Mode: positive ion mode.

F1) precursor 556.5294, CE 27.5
556.5292/100% "C34H70NO4+ (precursor)"
311.2943/3% "C20H39O2+"
300.2895/26% "C18H38NO2+"
283.2628/48% "C18H35O2+"
256.2634/7% "C16H34NO+"
146.1172/5% "C7H16NO2+"
133.0858/2%
132.1019/6% "C6H14NO2+"
102.0916/2% "C5H12NO+"
95.0859/3% "C7H11+"
89.0602/4%
88.0764/3% "C4H10NO+"
85.1017/3% "C6H13+"
81.0704/4% "C6H9+"
71.0862/6% "C5H11+"
70.0658/11% "C4H8N+"
69.0707/3% "C5H9+"
67.0548/3% "C5H7+"
57.0707/12% "C4H9+"
55.0551/2% "C4H7+"
Best ion formula, uncertain: C34H70NO4+.

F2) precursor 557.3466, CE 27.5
557.3468/100% "C33H49O7+ (precursor)"
539.3353/19% "C33H47O6+"
291.1951/36% "C18H27O3+"
273.1842/9% "C18H25O2+"
227.1271/9% "C12H19O4+"
145.1011/10% "C11H13+"
133.1011/10% "C10H13+"
131.0855/12% "C10H11+"
129.0699/9% "C10H9+"
125.0960/10% "C8H13O+"
119.0856/16% "C9H11+"
117.0702/9% "C9H9+"
109.1015/9% "C8H13+"
107.0856/14% "C8H11+"
107.0494/12% "C7H7O+"
105.0701/20% "C8H9+"
97.1016/14% "C7H13+"
95.0859/13% "C7H11+"
95.0496/19% "C6H7O+"
93.0703/21% "C7H9+"
91.0547/27% "C7H7+"
83.0861/11% "C6H11+"
81.0704/28% "C6H9+"
81.0341/34% "C5H5O+"
79.0548/29% "C6H7+"
69.0706/16% "C5H9+"
67.0549/31% "C5H7+"
55.0550/22% "C4H7+"
Composition C33H49O7+; not identified further.

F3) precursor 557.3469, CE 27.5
557.3464/100% "C33H49O7+ (precursor)"
275.2002/96% "C18H27O2+"
179.1428/22% "C12H19O+"
163.1116/22% "C11H15O+"
147.1167/17% "C11H15+"
145.1010/27% "C11H13+"
133.1011/41% "C10H13+"
131.0855/28% "C10H11+"
121.1014/15% "C9H13+"
119.0857/46% "C9H11+"
117.0699/25% "C9H9+"
107.0858/29% "C8H11+"
107.0494/28% "C7H7O+"
105.0702/82% "C8H9+"
97.0651/22% "C6H9O+"
95.0859/39% "C7H11+"
95.0496/21% "C6H7O+"
93.0703/55% "C7H9+"
91.0547/65% "C7H7+"
83.0861/17% "C6H11+"
83.0498/18% "C5H7O+"
81.0705/66% "C6H9+"
81.0341/19% "C5H5O+"
79.0548/51% "C6H7+"
69.0706/35% "C5H9+"
67.0549/53% "C5H7+"
55.0550/31% "C4H7+"
55.0187/19% "C3H3O+"
Composition C33H49O7+; not identified further.

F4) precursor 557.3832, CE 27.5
557.3873/53% "C34H53O6+ (precursor)"
539.3736/100% "C34H51O5+"
465.3369/23% "C31H45O3+"
447.3264/22% "C31H43O2+"
183.1166/18% "C14H15+"
171.1168/20% "C13H15+"
169.1010/21% "C13H13+"
159.1168/17% "C12H15+"
157.1011/18% "C12H13+"
155.0854/18% "C12H11+"
147.1169/18% "C11H15+"
145.1012/26% "C11H13+"
143.0853/23% "C11H11+"
133.1013/20% "C10H13+"
131.0856/29% "C10H11+"
129.0699/18% "C10H9+"
119.0857/27% "C9H11+"
117.0701/18% "C9H9+"
107.0859/23% "C8H11+"
105.0702/41% "C8H9+"
95.0860/33% "C7H11+"
93.0704/40% "C7H9+"
91.0547/41% "C7H7+"
81.0704/43% "C6H9+"
79.0549/47% "C6H7+"
69.0707/19% "C5H9+"
67.0549/41% "C5H7+"
55.0550/21% "C4H7+"
Composition C34H53O6+; not identified further.

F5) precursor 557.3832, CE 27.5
557.3835/53% "C34H53O6+ (precursor)"
539.3726/100% "C34H51O5+"
483.3474/17% "C31H47O4+"
465.3365/20% "C31H45O3+"
447.3258/20% "C31H43O2+"
259.2055/15% "C18H27O+"
183.1167/17% "C14H15+"
171.1167/20% "C13H15+"
169.1011/18% "C13H13+"
159.1169/14% "C12H15+"
157.1012/17% "C12H13+"
155.0854/18% "C12H11+"
147.1166/16% "C11H15+"
145.1009/22% "C11H13+"
143.0855/17% "C11H11+"
133.1011/15% "C10H13+"
131.0855/23% "C10H11+"
129.0700/15% "C10H9+"
119.0857/22% "C9H11+"
107.0858/17% "C8H11+"
105.0702/29% "C8H9+"
95.0859/25% "C7H11+"
93.0703/28% "C7H9+"
91.0547/27% "C7H7+"
81.0704/33% "C6H9+"
79.0548/30% "C6H7+"
67.0549/31% "C5H7+"
55.0551/17% "C4H7+"
Composition C34H53O6+; not identified further.

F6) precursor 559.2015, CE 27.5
397.1490/100% "C19H25O9+"
379.1385/15% "C19H23O8+"
361.1279/15% "C19H21O7+"
343.1170/8%
331.1171/12% "C18H19O6+"
315.1226/5% "C18H19O5+"
301.1067/15% "C17H17O5+"
287.1272/10% "C17H19O4+"
277.1068/52% "C15H17O5+"
261.1125/7% "C15H17O4+"
259.0962/7% "C15H15O4+"
248.1033/5%
248.0681/4%
247.0964/35% "C14H15O4+"
220.0728/6%
C25H35O14+; most likely C25H34O14 as [M+H]+. No structure assigned.

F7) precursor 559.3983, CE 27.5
559.3961/16% "C34H55O6+ (precursor)"
541.3892/99% "C34H53O5+"
335.2576/68% "C21H35O3+"
281.1748/32% "C16H25O4+"
207.1383/23% "C13H19O2+"
171.1165/28% "C13H15+"
147.1168/31% "C11H15+"
145.1012/17% "C11H13+"
135.1167/17% "C10H15+"
133.1011/24% "C10H13+"
131.0854/18% "C10H11+"
129.0701/16% "C10H9+"
121.1011/24% "C9H13+"
119.0857/32% "C9H11+"
117.0700/16% "C9H9+"
109.1014/19% "C8H13+"
107.0857/38% "C8H11+"
105.0701/43% "C8H9+"
95.0859/57% "C7H11+"
95.0496/23% "C6H7O+"
93.0703/87% "C7H9+"
91.0547/65% "C7H7+"
81.0705/77% "C6H9+"
79.0548/84% "C6H7+"
69.0707/24% "C5H9+"
67.0550/100% "C5H7+"
57.0343/15% "C3H5O+"
55.0550/29% "C4H7+"
Best ion formula, uncertain: C34H55O6+.

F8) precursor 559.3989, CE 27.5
541.3885/94% "C34H53O5+"
335.2576/69% "C21H35O3+"
281.1743/60% "C16H25O4+"
207.1379/32% "C13H19O2+"
189.1271/13% "C13H17O+"
171.1167/26% "C13H15+"
161.1320/18% "C12H17+"
147.1166/41% "C11H15+"
145.1009/15% "C11H13+"
135.1165/13% "C10H15+"
133.1010/22% "C10H13+"
129.0700/20% "C10H9+"
121.1013/20% "C9H13+"
119.0858/35% "C9H11+"
117.0703/14% "C9H9+"
109.1013/18% "C8H13+"
107.0859/33% "C8H11+"
105.0702/53% "C8H9+"
95.0860/54% "C7H11+"
95.0496/26% "C6H7O+"
93.0703/99% "C7H9+"
91.0547/72% "C7H7+"
83.0497/14% "C5H7O+"
81.0705/90% "C6H9+"
79.0548/100% "C6H7+"
69.0706/22% "C5H9+"
67.0550/95% "C5H7+"
55.0551/30% "C4H7+"
Best ion formula, uncertain: C34H55O6+.

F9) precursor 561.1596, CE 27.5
313.1066/24% "C18H17O5+"
257.0441/100% "C14H9O5+"
Best ion formula, uncertain: C27H29O13+.

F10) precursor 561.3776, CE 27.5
561.3780/45% "C33H53O7+ (precursor)"
543.3679/100% "C33H51O6+"
525.3571/26% "C33H49O5+"
259.2052/27% "C18H27O+"
171.1167/20% "C13H15+"
159.1167/21% "C12H15+"
157.1010/23% "C12H13+"
147.1166/26% "C11H15+"
145.1010/30% "C11H13+"
143.0856/20% "C11H11+"
133.1011/31% "C10H13+"
131.0855/44% "C10H11+"
129.0697/22% "C10H9+"
119.0856/42% "C9H11+"
117.0700/21% "C9H9+"
109.1015/29% "C8H13+"
107.0858/30% "C8H11+"
105.0701/57% "C8H9+"
95.0859/41% "C7H11+"
95.0495/19% "C6H7O+"
93.0703/56% "C7H9+"
91.0547/60% "C7H7+"
81.0704/70% "C6H9+"
81.0340/29% "C5H5O+"
79.0548/56% "C6H7+"
69.0705/26% "C5H9+"
67.0549/80% "C5H7+"
55.0550/35% "C4H7+"
Composition C33H53O7+; not identified further.

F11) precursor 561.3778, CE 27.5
561.3776/100% "C33H53O7+ (precursor)"
543.3671/28% "C33H51O6+"
159.1169/10% "C12H15+"
147.1165/17% "C11H15+"
145.1010/18% "C11H13+"
135.1168/19% "C10H15+"
133.1011/23% "C10H13+"
131.0855/25% "C10H11+"
121.1012/26% "C9H13+"
119.0856/30% "C9H11+"
117.0700/17% "C9H9+"
109.1014/23% "C8H13+"
107.0857/35% "C8H11+"
105.0701/43% "C8H9+"
97.0651/12% "C6H9O+"
95.0859/42% "C7H11+"
95.0495/23% "C6H7O+"
93.0703/57% "C7H9+"
91.0546/52% "C7H7+"
83.0861/15% "C6H11+"
83.0497/15% "C5H7O+"
81.0704/65% "C6H9+"
81.0340/16% "C5H5O+"
79.0548/65% "C6H7+"
69.0705/21% "C5H9+"
67.0549/70% "C5H7+"
55.0550/27% "C4H7+"
55.0186/16% "C3H3O+"
Composition C33H53O7+; not identified further.

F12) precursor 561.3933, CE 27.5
561.3947/25% "C37H53O4+ (precursor)"
517.4053/22% "C36H53O2+"
499.3932/67% "C36H51O+"
475.3203/19% "C32H43O3+"
431.3291/14%
421.2753/15% "C28H37O3+"
401.2815/14%
353.2106/100% "C23H29O3+"
297.1852/21% "C20H25O2+"
237.1112/14%
147.1163/15% "C11H15+"
145.1016/13% "C11H13+"
137.1324/14% "C10H17+"
135.1168/77% "C10H15+"
133.1013/20% "C10H13+"
123.1170/12% "C9H15+"
121.1016/14% "C9H13+"
119.0858/16% "C9H11+"
109.1014/17% "C8H13+"
107.0859/54% "C8H11+"
105.0702/19% "C8H9+"
95.0861/28% "C7H11+"
93.0703/31% "C7H9+"
91.0546/16% "C7H7+"
81.0704/28% "C6H9+"
69.0706/26% "C5H9+"
67.0551/14% "C5H7+"
55.0550/12% "C4H7+"
Best ion formula, uncertain: C37H53O4+.

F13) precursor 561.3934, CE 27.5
561.3939/34% "C37H53O4+ (precursor)"
517.4019/27%
499.3937/82% "C36H51O+"
475.3211/24% "C32H43O3+"
431.3329/16% "C31H43O+"
421.2761/18%
419.2945/13% "C29H39O2+"
401.2827/19% "C29H37O+"
353.2109/100% "C23H29O3+"
339.1954/11% "C22H27O3+"
297.1852/22% "C20H25O2+"
203.1798/13% "C15H23+"
201.1638/12% "C15H21+"
165.0545/10% "C9H9O3+"
147.1169/15% "C11H15+"
137.1322/19% "C10H17+"
135.1168/79% "C10H15+"
133.1012/23% "C10H13+"
121.1015/17% "C9H13+"
119.0857/17% "C9H11+"
109.1014/14% "C8H13+"
107.0858/53% "C8H11+"
105.0701/16% "C8H9+"
95.0860/33% "C7H11+"
93.0703/30% "C7H9+"
91.0547/13% "C7H7+"
81.0704/29% "C6H9+"
69.0706/23% "C5H9+"
Best ion formula, uncertain: C37H53O4+.

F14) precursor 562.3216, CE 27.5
477.2836/22%
365.2316/100% "C21H33O5+"
291.1947/13% "C18H27O3+"
273.1847/16% "C18H25O2+"
271.1534/13% "C14H23O5+"
267.1582/14%
253.1430/92% "C14H21O4+"
151.1115/28% "C10H15O+"
133.1011/55% "C10H13+"
131.0857/11% "C10H11+"
119.0856/12% "C9H11+"
109.1014/36% "C8H13+"
107.0857/29% "C8H11+"
105.0702/37% "C8H9+"
95.0858/15% "C7H11+"
95.0496/15% "C6H7O+"
93.0703/27% "C7H9+"
91.0546/43% "C7H7+"
83.0860/10% "C6H11+"
83.0496/11% "C5H7O+"
81.0704/48% "C6H9+"
81.0340/19% "C5H5O+"
79.0548/25% "C6H7+"
69.0706/13% "C5H9+"
67.0549/44% "C5H7+"
57.0342/11% "C3H5O+"
55.0550/19% "C4H7+"
55.0187/10% "C3H3O+"
C27H48NO11+; most likely C27H44O11 as [M+NH4]+. No structure assigned.

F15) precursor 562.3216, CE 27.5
527.2852/15% "C27H43O10+"
365.2316/72% "C21H33O5+"
301.1644/30% "C15H25O6+"
291.1949/20% "C18H27O3+"
273.1847/16% "C18H25O2+"
271.1536/16% "C14H23O5+"
253.1433/100% "C14H21O4+"
151.1117/22% "C10H15O+"
133.1011/52% "C10H13+"
131.0853/11% "C10H11+"
129.0547/14% "C6H9O3+"
119.0857/12% "C9H11+"
109.1014/39% "C8H13+"
107.0858/33% "C8H11+"
105.0701/37% "C8H9+"
95.0858/16% "C7H11+"
95.0496/17% "C6H7O+"
93.0703/36% "C7H9+"
91.0547/42% "C7H7+"
83.0496/15% "C5H7O+"
81.0704/54% "C6H9+"
81.0341/13% "C5H5O+"
79.0548/30% "C6H7+"
69.0706/16% "C5H9+"
67.0549/51% "C5H7+"
57.0343/16% "C3H5O+"
55.0550/21% "C4H7+"
55.0186/14% "C3H3O+"
C27H48NO11+; most likely C27H44O11 as [M+NH4]+. No structure assigned.

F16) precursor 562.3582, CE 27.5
477.2843/45% "C27H41O7+"
459.2738/52% "C27H39O6+"
433.2575/10% "C25H37O6+"
385.2368/10%
367.2257/9%
285.1694/22% "C15H25O5+"
267.1588/100% "C15H23O4+"
211.1329/19% "C12H19O3+"
193.1223/34% "C12H17O2+"
175.1116/12% "C12H15O+"
157.1012/14% "C12H13+"
147.1167/11% "C11H15+"
131.0856/12% "C10H11+"
129.0700/12% "C10H9+"
119.0857/18% "C9H11+"
111.0807/9% "C7H11O+"
105.0702/17% "C8H9+"
95.0496/28% "C6H7O+"
93.0703/11% "C7H9+"
91.0547/26% "C7H7+"
85.0289/11% "C4H5O2+"
83.0862/19% "C6H11+"
81.0704/22% "C6H9+"
81.0341/87% "C5H5O+"
79.0549/23% "C6H7+"
67.0550/21% "C5H7+"
57.0344/17% "C3H5O+"
55.0550/12% "C4H7+"
C28H52NO10+; most likely C28H48O10 as [M+NH4]+. No structure assigned.

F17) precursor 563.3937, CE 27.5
563.3936/39% "C33H55O7+ (precursor)"
545.3827/100% "C33H53O6+"
527.3716/41% "C33H51O5+"
335.2582/28% "C21H35O3+"
285.1690/24% "C15H25O5+"
211.1323/42% "C12H19O3+"
193.1221/30% "C12H17O2+"
147.1168/23% "C11H15+"
145.1011/25% "C11H13+"
135.1170/23% "C10H15+"
133.1010/30% "C10H13+"
131.0854/29% "C10H11+"
121.1014/28% "C9H13+"
119.0856/40% "C9H11+"
117.0700/19% "C9H9+"
109.1013/36% "C8H13+"
107.0858/40% "C8H11+"
105.0701/50% "C8H9+"
95.0859/67% "C7H11+"
93.0703/66% "C7H9+"
91.0546/52% "C7H7+"
83.0861/29% "C6H11+"
81.0704/95% "C6H9+"
81.0341/35% "C5H5O+"
79.0548/54% "C6H7+"
69.0706/25% "C5H9+"
67.0549/92% "C5H7+"
55.0550/43% "C4H7+"
Composition C33H55O7+; not identified further.

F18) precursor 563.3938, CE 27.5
563.3930/48% "C33H55O7+ (precursor)"
545.3829/100% "C33H53O6+"
527.3729/41% "C33H51O5+"
335.2580/19% "C21H35O3+"
285.1698/19% "C15H25O5+"
211.1322/24% "C12H19O3+"
193.1220/20% "C12H17O2+"
147.1168/22% "C11H15+"
145.1010/27% "C11H13+"
135.1168/22% "C10H15+"
133.1011/29% "C10H13+"
131.0856/29% "C10H11+"
121.1012/31% "C9H13+"
119.0857/36% "C9H11+"
109.1013/31% "C8H13+"
107.0858/39% "C8H11+"
105.0703/47% "C8H9+"
97.1016/20% "C7H13+"
95.0859/60% "C7H11+"
93.0703/56% "C7H9+"
91.0547/52% "C7H7+"
83.0862/27% "C6H11+"
81.0704/92% "C6H9+"
81.0340/25% "C5H5O+"
79.0548/56% "C6H7+"
69.0706/26% "C5H9+"
67.0549/92% "C5H7+"
55.0550/39% "C4H7+"
Composition C33H55O7+; not identified further.

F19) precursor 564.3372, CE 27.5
367.2476/20% "C21H35O5+"
349.2370/72%
275.2004/34% "C18H27O2+"
269.1743/100% "C15H25O4+"
255.1589/57% "C14H23O4+"
177.1272/23% "C12H17O+"
159.1167/26% "C12H15+"
149.1326/22% "C11H17+"
145.1010/15% "C11H13+"
135.1169/25% "C10H15+"
133.1012/20% "C10H13+"
131.0856/18% "C10H11+"
121.1013/18% "C9H13+"
119.0857/22% "C9H11+"
117.0700/15% "C9H9+"
109.1014/15% "C8H13+"
107.0858/33% "C8H11+"
105.0702/30% "C8H9+"
97.0653/21% "C6H9O+"
95.0859/29% "C7H11+"
93.0703/52% "C7H9+"
91.0547/35% "C7H7+"
81.0704/73% "C6H9+"
79.0548/46% "C6H7+"
69.0706/24% "C5H9+"
67.0550/58% "C5H7+"
57.0343/19% "C3H5O+"
55.0550/17% "C4H7+"
C27H50NO11+; most likely C27H46O11 as [M+NH4]+. No structure assigned.

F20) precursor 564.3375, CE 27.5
367.2477/22% "C21H35O5+"
349.2372/70%
275.1998/28% "C18H27O2+"
269.1745/100% "C15H25O4+"
255.1590/49% "C14H23O4+"
177.1273/24% "C12H17O+"
159.1167/30% "C12H15+"
149.1323/17% "C11H17+"
149.0960/13% "C10H13O+"
145.1013/14% "C11H13+"
135.1167/16% "C10H15+"
133.1011/23% "C10H13+"
131.0855/18% "C10H11+"
121.1012/16% "C9H13+"
119.0857/23% "C9H11+"
117.0701/15% "C9H9+"
107.0859/33% "C8H11+"
105.0702/26% "C8H9+"
97.0652/19% "C6H9O+"
95.0860/27% "C7H11+"
93.0704/56% "C7H9+"
91.0547/40% "C7H7+"
81.0705/67% "C6H9+"
79.0549/43% "C6H7+"
69.0706/27% "C5H9+"
67.0550/56% "C5H7+"
57.0343/20% "C3H5O+"
55.0551/20% "C4H7+"
C27H50NO11+; most likely C27H46O11 as [M+NH4]+. No structure assigned.

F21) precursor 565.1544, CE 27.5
259.0599/100% "C14H11O5+"
244.0365/14% "C13H8O5+•"
Composition C26H29O14+; not identified further.

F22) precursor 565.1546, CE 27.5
259.0599/100% "C14H11O5+"
244.0365/21% "C13H8O5+•"
216.0415/5%
127.0390/5% "C6H7O3+"
Composition C26H29O14+; not identified further.

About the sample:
Source given for the study: Hypericum longistylum
Instrument: Q Exactive
Study: Reference metabolome of Hypericum longistylum, several tissues, redundant spectra removed
